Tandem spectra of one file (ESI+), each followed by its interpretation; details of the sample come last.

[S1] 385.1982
67.054	1.4 C5H7+;
74.096	1.4;
81.070	2.1 C6H9+;
93.070	1.6 C7H9+;
95.085	2.6 C7H11+;
105.070	1.1;
107.086	2.3 C8H11+;
109.065	0.7;
109.101	2.2 C8H13+;
119.086	1.8 C9H11+;
121.101	1.6 C9H13+;
135.117	1.1;
147.117	1.2 C11H15+;
161.096	0.7;
163.036	9.3 C7H8NaO3+;
163.073	1.2;
173.132	1.1;
177.089	0.6;
245.151	29.9 C14H22NaO2+;
246.154	3.2;
337.159	1.7;
385.198	100.0 precursor
Call: C21H30NaO5+; most likely C21H30O5 as [M+Na]+. No structure assigned. Confidence 0.94. Observed at 4.8 min.

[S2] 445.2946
121.063	3.9;
123.078	3.7;
133.099	2.9;
145.099	3.6;
177.054	4.1 C10H9O3+;
219.174	4.5 C15H23O+;
267.174	6.0 C19H23O+;
285.185	4.3 C19H25O2+;
295.205	5.8 C21H27O+;
313.216	20.8 C21H29O2+;
314.219	2.8;
341.211	7.3 C22H29O3+;
351.232	3.3;
373.252	3.2;
390.071	8.3;
391.263	14.1 C27H35O2+;
409.273	100.0 C27H37O3+;
410.277	17.8;
427.057	4.1;
427.284	24.4 C27H39O4+;
428.287	4.9;
445.295	39.6 precursor
Call: Ion formula C27H41O5+; adduct and structure open. Confidence 1.00. Observed at 4.7 min.

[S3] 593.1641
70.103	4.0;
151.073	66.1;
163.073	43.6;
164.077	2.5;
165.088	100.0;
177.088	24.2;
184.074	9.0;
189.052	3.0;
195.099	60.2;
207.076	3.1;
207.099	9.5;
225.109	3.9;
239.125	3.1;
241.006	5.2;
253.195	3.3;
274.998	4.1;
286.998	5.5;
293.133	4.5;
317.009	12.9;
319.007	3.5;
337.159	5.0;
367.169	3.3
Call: Not annotated. Observed at 4.7 min.

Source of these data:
MS platform: Q Exactive
Sample: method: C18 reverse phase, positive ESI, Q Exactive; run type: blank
Project: Chemical and Genetic Fungal Diversity
MassIVE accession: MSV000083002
